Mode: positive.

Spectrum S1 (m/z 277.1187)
277.1194	100	precursor
259.1080	50	C14H15N2O3+ loss of H2O
231.1131	47	C13H15N2O2+ loss of CH2O2
260.1299	6
232.1349	5
259.1429	5
84.0452	4	C4H6NO+
163.0864	4	C9H11N2O+
233.1275	4
138.0553	4	C7H8NO2+
232.0957	4
99.0446	4	C5H7O2+
110.0607	4	C6H8NO+
126.0552	3	C6H8NO2+
70.0661	3	C4H8N+
98.0605	3	C5H8NO+
218.1180	3	C13H16NO2+ loss of CHNO2
83.0499	3	C5H7O+
203.1179	3	C12H15N2O+ loss of C2H2O3
216.1032	3	C13H14NO2+ loss of CH3NO2
260.0922	3	C14H14NO4+ loss of NH3
215.1183	3	C13H15N2O+ loss of CH2O3
Identity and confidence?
Ion formula C14H17N2O4+; adduct and structure open. (p = 1.00). RT = 166 s

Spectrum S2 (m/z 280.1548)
280.1561	100	precursor
136.0759	15	C8H10NO+
72.0817	11	C4H10N+
263.1044	7
263.1413	5
116.0712	3	C5H10NO2+
261.1234	3
165.1018	3
235.1088	3
262.1457	3	C15H20NO3+ loss of H2O
70.0660	3	C4H8N+
123.0799	2
149.0240	2	C8H5O3+
234.1506	2	C14H20NO2+ loss of CH2O2
84.0820	2	C5H10N+
262.1091	2
134.0972	2	C9H12N+
245.1299	2
218.0822	2	C12H12NO3+ loss of C3H10O
221.0937	2
86.0974	2	C5H12N+
219.1138	2
Which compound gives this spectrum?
Ion formula C15H22NO4+; adduct and structure open. (p = 1.00). RT = 157 s

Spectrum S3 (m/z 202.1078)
86.0972	100	C5H12N+
84.0452	97	C4H6NO+
75.0449	85	C3H7O2+
202.1077	51	precursor
142.0865	39	C7H12NO2+ loss of C2H4O2
99.0447	28	C5H7O2+
83.0500	24	C5H7O+
128.0709	22	C6H10NO2+ loss of C3H6O2
111.0446	20	C6H7O2+ loss of C3H9NO2
97.0654	20	C6H9O+
98.0607	19	C5H8NO+
125.0601	17	C7H9O2+ loss of C2H7NO2
110.0606	17	C6H8NO+ loss of C3H8O3
124.0761	17	C7H10NO+ loss of C2H6O3
179.0133	15
156.1386	15
60.0454	13	C2H6NO+
184.0970	13	C9H14NO3+ loss of H2O
143.0707	11	C7H11O3+ loss of C2H5NO
126.0552	10	C6H8NO2+ loss of C3H8O2
113.0602	10	C6H9O2+ loss of C3H7NO2
82.0660	9	C5H8N+
Best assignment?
Ion formula C9H16NO4+; adduct and structure open. (p = 1.00). RT = 155 s

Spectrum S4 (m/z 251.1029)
146.0601	100	C9H8NO+
251.1032	84	precursor
234.1125	61
233.1282	28
88.0400	28	C3H6NO2+
233.0932	22	C12H13N2O3+ loss of H2O
192.1019	10	C11H14NO2+ loss of CHNO2
206.1171	9
176.1069	8	C11H14NO+ loss of CHNO3
215.0823	7	C12H11N2O2+ loss of 2 H2O
206.0815	7	C11H12NO3+ loss of CH3NO
232.1332	7
232.0970	7
181.0978	6	C9H13N2O2+ loss of C3H2O2
86.0973	6
205.0981	6	C11H13N2O2+ loss of CH2O2
178.0853	6
207.1119	6
123.0810	5
190.0853	5
101.0599	5	C5H9O2+
189.1395	5
What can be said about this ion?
Ion formula C12H15N2O4+; adduct and structure open. (p = 0.94). RT = 174 s

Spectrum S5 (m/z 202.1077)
84.0452	100	C4H6NO+
202.1073	81	precursor
75.0449	70	C3H7O2+
98.0607	56	C5H8NO+
83.0499	54	C5H7O+
128.0709	53	C6H10NO2+ loss of C3H6O2
140.0708	45	C7H10NO2+ loss of C2H6O2
99.0446	42	C5H7O2+
86.0972	41	C5H12N+
142.0865	41	C7H12NO2+ loss of C2H4O2
111.0446	38	C6H7O2+ loss of C3H9NO2
126.0552	38	C6H8NO2+ loss of C3H8O2
110.0605	35	C6H8NO+ loss of C3H8O3
125.0600	31	C7H9O2+ loss of C2H7NO2
59.0501	24	C3H7O+
100.0763	23	C5H10NO+
85.0291	23	C4H5O2+
97.0655	22	C6H9O+
107.0860	22	C8H11+ loss of CH5NO4
143.0705	22	C7H11O3+ loss of C2H5NO
60.0454	21	C2H6NO+
184.0972	20	C9H14NO3+ loss of H2O
Best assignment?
Ion formula C9H16NO4+; adduct and structure open. (p = 1.00). RT = 167 s

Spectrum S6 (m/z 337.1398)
337.1411	100	precursor
162.1126	43	C7H16NO3+
319.1294	30	C16H19N2O5+ loss of H2O
146.0814	29	C6H12NO3+
306.1545	14
130.0867	11	C6H12NO2+
304.1740	11
160.0971	9	C7H14NO3+
320.1171	9
74.0609	8	C3H8NO+
58.0661	8	C3H8N+
301.1185	8	C16H17N2O4+ loss of 2 H2O
99.0448	8	C5H7O2+
291.1349	7	C15H19N2O4+ loss of CH2O2
70.0661	7	C4H8N+
138.0556	6	C7H8NO2+
87.0448	6	C4H7O2+
319.0913	6
85.0292	6	C4H5O2+
84.0451	6	C4H6NO+
98.0608	6	C5H8NO+
163.1160	6
What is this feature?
Ion formula C16H21N2O6+; adduct and structure open. (p = 0.98). RT = 158 s

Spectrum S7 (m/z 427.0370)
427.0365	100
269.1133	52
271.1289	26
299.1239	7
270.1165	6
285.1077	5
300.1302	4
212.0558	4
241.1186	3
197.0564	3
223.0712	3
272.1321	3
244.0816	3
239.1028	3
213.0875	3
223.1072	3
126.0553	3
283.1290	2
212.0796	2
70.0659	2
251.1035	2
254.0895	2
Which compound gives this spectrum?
No confident match or formula. RT = 171 s

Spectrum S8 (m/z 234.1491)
234.1501	100	precursor
188.1070	9	C12H14NO+ loss of C2H6O
217.0974	8
216.1020	4
206.1171	2	C12H16NO2+ loss of C2H4
217.1317	2
190.1227	2	C12H16NO+ loss of C2H4O
181.0971	2
132.1020	2	C6H14NO2+
216.1380	2	C14H18NO+ loss of H2O
175.0868	2
113.0602	2	C6H9O2+
74.0610	2	C3H8NO+
120.0809	1	C8H10N+
83.0500	1	C5H7O+
100.0766	1	C5H10NO+
132.0813	1	C9H10N+
85.0294	1	C4H5O2+
189.1036	1
60.0455	1	C2H6NO+
99.0450	1	C5H7O2+
111.0450	1	C6H7O2+
Annotation?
Ion formula C14H20NO2+; adduct and structure open. (p = 1.00). RT = 172 s

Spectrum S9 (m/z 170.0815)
128.0709	100	C6H10NO2+ loss of C2H2O
111.0446	75	C6H7O2+ loss of C2H5NO
83.0499	74	C5H7O+ loss of C3H5NO2
84.0452	63	C4H6NO+ loss of C4H6O2
110.0605	31	C6H8NO+ loss of C2H4O2
82.0659	20	C5H8N+ loss of C3H4O3
170.0813	18	precursor
86.0608	17	C4H8NO+ loss of C4H4O2
60.0454	15	C2H6NO+
126.0554	14	C6H8NO2+ loss of C2H4O
98.0607	12	C5H8NO+ loss of C3H4O2
152.0707	12	C8H10NO2+ loss of H2O
148.0187	9
97.0082	9
100.0763	8	C5H10NO+ loss of C3H2O2
101.0426	8
67.0551	7	C5H7+
146.9614	7
124.0761	7	C7H10NO+ loss of CH2O2
128.9510	7
138.0913	6
55.0552	6	C4H7+
Annotation?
Ion formula C8H12NO3+; adduct and structure open. (p = 1.00). RT = 155 s

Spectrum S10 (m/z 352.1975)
160.0970	100	C7H14NO3+
174.1130	50	C8H16NO3+
88.0765	37	C4H10NO+
74.0609	25	C3H8NO+
335.1242	24
320.1701	20	C14H26NO7+ loss of CH4O
98.0608	19	C5H8NO+
85.0292	17	C4H5O2+
118.0866	15	C5H12NO2+
84.0452	15	C4H6NO+
122.0274	15
142.0865	14	C7H12NO2+
132.1023	13	C6H14NO2+
102.0556	12	C4H8NO2+
144.1024	12	C7H14NO2+
101.0604	11	C5H9O2+
100.0765	11	C5H10NO+
192.1231	11	C8H18NO4+
58.0662	11	C3H8N+
136.0759	11	C8H10NO+
112.0761	10	C6H10NO+
317.1155	10
Annotation?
C15H30NO8+; most likely C15H29NO8 as [M+H]+. No structure assigned. Likely class: Organooxygen compounds. (p = 0.96). RT = 159 s

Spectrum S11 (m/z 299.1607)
299.1613	100	precursor
240.1595	20	C13H22NO3+ loss of CHNO2
253.1548	17	C13H21N2O3+ loss of CH2O2
179.1183	14	C10H15N2O+
70.0660	14	C4H8N+
156.1020	9	C8H14NO2+
281.1132	9
186.1128	9	C9H16NO3+
255.0967	8
126.0551	8	C6H8NO2+
281.1504	8	C14H21N2O4+ loss of H2O
226.1438	7	C12H20NO3+ loss of C2H3NO2
280.1901	6
282.0994	6
212.1279	6	C11H18NO3+ loss of C3H5NO2
80.0504	5	C5H6N+
282.1345	5	C14H20NO5+ loss of NH3
84.0817	5	C5H10N+
168.1019	5	C9H14NO2+
124.0759	5	C7H10NO+
162.0918	5	C10H12NO+
116.0714	5	C5H10NO2+
What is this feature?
C14H23N2O5+; most likely C14H22N2O5 as [M+H]+. No structure assigned. (p = 0.84). RT = 171 s

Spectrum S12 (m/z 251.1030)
251.1030	100	precursor
146.0602	25	C9H8NO+
234.1126	22
233.0925	18	C12H13N2O3+ loss of H2O
161.1074	11	C10H13N2+ loss of C2H2O4
88.0401	9	C3H6NO2+
189.1025	9	C11H13N2O+ loss of CH2O3
233.1285	7
123.0809	6
101.0604	5	C5H9O2+
207.1127	5	C11H15N2O2+ loss of CO2
215.1185	3
219.1139	3
206.1181	2
59.0502	2	C3H7O+
164.0719	2	C9H10NO2+ loss of C3H5NO2
190.0866	2	C11H12NO2+ loss of CH3NO2
232.0975	2
147.0638	2
232.1343	2
136.0759	2	C8H10NO+
206.0821	2	C11H12NO3+ loss of CH3NO
Identity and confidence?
Ion formula C12H15N2O4+; adduct and structure open. (p = 0.94). RT = 163 s

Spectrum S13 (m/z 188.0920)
128.0708	100	C6H10NO2+ loss of C2H4O2
84.0451	62	C4H6NO+
111.0445	52	C6H7O2+ loss of C2H7NO2
146.0813	36	C6H12NO3+ loss of C2H2O
83.0499	35	C5H7O+
126.0552	33	C6H8NO2+ loss of C2H6O2
188.0916	31	precursor
170.0813	31	C8H12NO3+ loss of H2O
114.0554	22	C5H8NO2+ loss of C3H6O2
60.0454	20	C2H6NO+
86.0608	20	C4H8NO+
110.0605	19	C6H8NO+ loss of C2H6O3
85.0292	17	C4H5O2+
156.0656	16	C7H10NO3+ loss of CH4O
129.0549	14	C6H9O3+ loss of C2H5NO
86.0972	12	C5H12N+
69.0344	11	C4H5O+
82.0659	10	C5H8N+
96.0450	9	C5H6NO+ loss of C3H8O3
97.0290	9	C5H5O2+ loss of C3H9NO2
70.0660	8	C4H8N+
98.0605	8	C5H8NO+ loss of C3H6O3
Which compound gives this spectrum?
Ion formula C8H14NO4+; adduct and structure open. (p = 1.00). RT = 161 s

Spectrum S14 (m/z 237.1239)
237.1238	100	precursor
192.1020	26	C11H14NO2+ loss of CH3NO
220.0966	22	C12H14NO3+ loss of NH3
219.1129	21	C12H15N2O2+ loss of H2O
218.1182	10
146.0965	10	C10H12N+ loss of C2H5NO3
200.1072	8
202.0862	7	C12H12NO2+ loss of H2O + NH3
191.1180	6	C11H15N2O+ loss of CH2O2
178.0723	6
219.1467	6
219.0796	6
218.1526	5
177.0892	5
120.0809	5	C8H10N+
164.0708	4	C9H10NO2+ loss of C3H7NO
176.1067	4	C11H14NO+ loss of CH3NO2
220.1300	4
115.0757	4	C6H11O2+
178.0867	4	C10H12NO2+ loss of C2H5NO
91.0547	4	C7H7+
193.1339	4	C11H17N2O+ loss of CO2
Identity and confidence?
Ion formula C12H17N2O3+; adduct and structure open. (p = 0.99). RT = 177 s

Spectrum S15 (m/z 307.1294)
307.1299	100	precursor
289.1187	31	C15H17N2O4+ loss of H2O
116.0710	9	C5H10NO2+
245.1280	6	C14H17N2O2+ loss of CH2O3
261.1234	5	C14H17N2O3+ loss of CH2O2
214.1073	5	C10H16NO4+ loss of C5H3NO
289.1542	5
276.1450	5
263.1388	4	C14H19N2O3+ loss of CO2
59.0614	4	C2H7N2+
110.0605	4	C6H8NO+
229.0968	4	C13H13N2O2+ loss of C2H6O3
111.0446	4	C6H7O2+
124.0754	4	C7H10NO+
130.0865	3	C6H12NO2+
247.1084	3	C13H15N2O3+ loss of C2H4O2
87.0447	3	C4H7O2+
72.0816	3	C4H10N+
85.0291	3	C4H5O2+
126.0550	3	C6H8NO2+
291.1342	3
88.0763	3	C4H10NO+
Which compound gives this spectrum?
Ion formula C15H19N2O5+; adduct and structure open. (p = 0.99). RT = 161 s

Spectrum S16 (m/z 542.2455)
174.1127	100	C8H16NO3+
160.0970	67	C7H14NO3+
98.0607	62	C5H8NO+
142.0865	44	C7H12NO2+
116.0711	28	C5H10NO2+
74.0609	25	C3H8NO+
83.0499	24	C5H7O+
110.0606	23	C6H8NO+
58.0661	19	C3H8N+
118.0867	19	C5H12NO2+
138.0552	19	C7H8NO2+
126.0555	18	C6H8NO2+
85.0292	17	C4H5O2+
84.0451	17	C4H6NO+
111.0447	17	C6H7O2+
124.0759	16	C7H10NO+
84.0815	16	C5H10N+
70.0660	14	C4H8N+
100.0763	14	C5H10NO+
204.0865	12	C8H14NO5+
88.0764	11	C4H10NO+
99.0448	11	C5H7O2+
What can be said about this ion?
C22H40NO14+; most likely C22H39NO14 as [M+H]+. No structure assigned. (p = 0.93). RT = 162 s

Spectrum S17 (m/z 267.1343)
267.1349	100	precursor
249.1237	17	C13H17N2O3+ loss of H2O
250.1059	12
249.0881	10
208.0961	6
194.1176	6	C11H16NO2+ loss of C2H3NO2
204.1028	5	C12H14NO2+ loss of CH5NO2
248.0901	5
113.0601	5	C6H9O2+
222.1107	4
250.1427	4
145.0858	4	C7H13O3+
151.0614	4
232.0974	4	C13H14NO3+ loss of H2O + NH3
176.1072	4	C11H14NO+ loss of C2H5NO3
208.1317	4
221.1298	4	C12H17N2O2+ loss of CH2O2
222.1493	4
178.0866	3	C10H12NO2+ loss of C3H7NO2
110.0606	3	C6H8NO+
248.1648	3
70.0659	3	C4H8N+
Identity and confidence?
Ion formula C13H19N2O4+; adduct and structure open. (p = 0.91). RT = 161 s

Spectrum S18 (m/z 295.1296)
295.1302	100	precursor
277.1189	27	C14H17N2O4+ loss of H2O
84.0816	7	C5H10N+
278.0994	7
249.1242	7	C13H17N2O3+ loss of CH2O2
277.1553	6
277.0842	6
136.0619	6	C4H10NO4+
120.0810	6	C8H10N+
233.1276	5
70.0661	5	C4H8N+
123.0805	5
234.1134	5	C13H16NO3+ loss of CH3NO2
88.0402	5	C3H6NO2+
178.0865	5	C10H12NO2+
84.0451	5	C4H6NO+
86.0972	5	C5H12N+
232.0973	4	C13H14NO3+ loss of CH5NO2
233.0923	4	C12H13N2O3+ loss of C2H6O2
124.0762	4	C7H10NO+
278.1423	4
231.1128	4	C13H15N2O2+ loss of CH2O2 + H2O
Identity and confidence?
Tentative composition C14H19N2O5+. (p = 0.82). RT = 157 s

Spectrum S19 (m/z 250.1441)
250.1441	100	precursor
146.0602	13	C9H8NO+
231.1135	7
233.1289	7
232.0963	6
232.1341	6	C14H18NO2+ loss of H2O
233.0938	5
176.1073	4	C11H14NO+ loss of C3H6O2
206.1175	4	C12H16NO2+ loss of C2H4O
204.1012	4
88.0400	3	C3H6NO2+
190.1228	3	C12H16NO+ loss of C2H4O2
231.1476	3
204.1373	3
205.1355	2
162.0912	2	C10H12NO+ loss of C4H8O2
58.0661	2	C3H8N+
190.0861	2	C11H12NO2+ loss of C3H8O
189.1026	2
234.1127	2	C13H16NO3+ loss of CH4
205.0977	2
189.1390	2
What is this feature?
Ion formula C14H20NO3+; adduct and structure open. (p = 0.99). RT = 178 s

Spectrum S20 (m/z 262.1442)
262.1447	100	precursor
95.0862	14	C7H11+
86.0972	9	C5H12N+
245.1282	5
132.1022	5	C6H14NO2+
61.0116	5
245.0939	5
84.0452	4	C4H6NO+
243.1124	4
129.0104	3
244.1345	3	C15H18NO2+ loss of H2O
217.0982	2
244.1153	2
218.1184	2	C13H16NO2+ loss of C2H4O
96.0895	2
219.1495	2
72.0816	2	C4H10N+
120.0814	2	C8H10N+
111.0447	2	C6H7O2+
216.1033	2	C13H14NO2+ loss of C2H6O
217.1343	2
201.0316	2
What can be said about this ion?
Ion formula C15H20NO3+; adduct and structure open. (p = 1.00). RT = 175 s

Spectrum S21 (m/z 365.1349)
365.1348	100	precursor
347.1241	41	C17H19N2O6+ loss of H2O
174.1128	32	C8H16NO3+
126.0554	24	C6H8NO2+
120.0811	20	C8H10N+
348.1093	19	C17H18NO7+ loss of NH3
84.0451	18	C4H6NO+
144.0655	15	C6H10NO3+
319.1294	15	C16H19N2O5+ loss of CH2O2
138.0552	15	C7H8NO2+
88.0765	14	C4H10NO+
301.1177	14	C16H17N2O4+ loss of CH2O2 + H2O
348.1522	14
98.0606	14	C5H8NO+
110.0606	13	C6H8NO+
111.0446	13	C6H7O2+
347.1621	12
85.0292	11	C4H5O2+
320.1176	10
112.0762	10	C6H10NO+
140.0706	10	C7H10NO2+
99.0449	10	C5H7O2+
Annotation?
Tentative composition C17H21N2O7+. (p = 0.88). RT = 178 s

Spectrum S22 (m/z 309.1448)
309.1464	100	precursor
291.1349	18	C15H19N2O4+ loss of H2O
291.0981	16
292.1191	7	C15H18NO5+ loss of NH3
278.1257	6	C14H18N2O4+•
124.1123	6	C8H14N+
292.0844	6
279.1456	5
263.1395	4	C14H19N2O3+ loss of CH2O2
70.0660	4	C4H8N+
273.1239	4	C15H17N2O3+ loss of 2 H2O
249.1246	4	C13H17N2O3+ loss of C2H4O2
247.1086	3	C13H15N2O3+ loss of C2H6O2
274.1069	3	C15H16NO4+ loss of H2O + NH3
246.0767	3	C13H12NO4+ loss of C2H9NO
265.1193	3	C13H17N2O4+ loss of C2H4O
138.0550	3	C7H8NO2+
263.1025	3	C13H15N2O4+ loss of C2H6O
84.0815	3	C5H10N+
162.0919	3	C10H12NO+
247.1440	3	C14H19N2O2+ loss of CH2O3
245.0921	3	C13H13N2O3+ loss of C2H8O2
Best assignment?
Ion formula C15H21N2O5+; adduct and structure open. (p = 0.99). RT = 172 s

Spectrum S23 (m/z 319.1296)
319.1301	100	precursor
301.1189	17	C16H17N2O4+ loss of H2O
102.0557	8	C4H8NO2+
158.0812	7	C7H12NO3+
98.0608	7	C5H8NO+
84.0451	6	C4H6NO+
301.1538	6
86.0971	6	C5H12N+
110.0604	6	C6H8NO+
83.0500	5	C5H7O+
168.0660	5	C8H10NO3+
302.1133	5
60.0454	5	C2H6NO+
116.0709	5	C5H10NO2+
126.0554	4	C6H8NO2+
172.0607	4	C7H10NO4+
70.0659	4	C4H8N+
111.0446	4	C6H7O2+
74.0609	4	C3H8NO+
301.0835	4
214.0714	4	C9H12NO5+
275.1407	4	C15H19N2O3+ loss of CO2
What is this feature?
Tentative composition C16H19N2O5+. (p = 0.51). RT = 165 s

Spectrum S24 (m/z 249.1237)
249.1237	100	precursor
187.1231	9	C12H15N2+ loss of CH2O3
231.1131	7	C13H15N2O2+ loss of H2O
232.0969	5	C13H14NO3+ loss of NH3
232.1335	3
204.1017	2	C12H14NO2+ loss of CH3NO
158.0963	2	C11H12N+ loss of C2H5NO3
202.0865	2	C12H12NO2+ loss of CH5NO
172.1001	2	C11H12N2+•
213.1026	2	C13H13N2O+ loss of 2 H2O
176.1066	2	C11H14NO+ loss of C2H3NO2
231.0780	2
158.0813	2	C7H12NO3+ loss of C6H5N
144.0807	2	C10H10N+
203.1180	1	C12H15N2O+ loss of CH2O2
206.1183	1	C12H16NO2+ loss of HNCO
205.1330	1
190.1229	1	C12H16NO+ loss of CHNO2
163.0867	1	C9H11N2O+ loss of C4H6O2
190.0859	1	C11H12NO2+ loss of C2H5NO
204.1381	1
162.0914	1	C10H12NO+ loss of C3H5NO2
Identity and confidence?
Ion formula C13H17N2O3+; adduct and structure open. (p = 1.00). RT = 162 s

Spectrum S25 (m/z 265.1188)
265.1198	100	precursor
247.1086	29	C13H15N2O3+ loss of H2O
162.0777	19
206.0664	17
188.0569	15
247.1448	14
136.0621	13
248.0929	12	C13H14NO4+ loss of NH3
248.1290	8
204.1024	8	C12H14NO2+ loss of CH3NO2
221.1283	7	C12H17N2O2+ loss of CO2
206.1183	7	C12H16NO2+ loss of CHNO2
246.1128	7
220.0996	6
222.1133	6	C12H16NO3+ loss of HNCO
219.1147	6	C12H15N2O2+ loss of CH2O2
176.1067	6	C11H14NO+ loss of C2H3NO3
203.1178	6	C12H15N2O+ loss of CH2O3
220.1339	6
202.0860	5	C12H12NO2+ loss of CH5NO2
248.1649	5
86.0971	4	C5H12N+
Annotation?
Ion formula C13H17N2O4+; adduct and structure open. (p = 0.99). RT = 177 s

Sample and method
Listed for the study as a whole: Synechococcus, environmental samples
Mass spectrometer: Q Exactive
Sample metadata: method: Pos mode, MS2; material: marine DOM
Data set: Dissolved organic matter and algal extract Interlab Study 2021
Keywords: Marine water, Phytoplankton
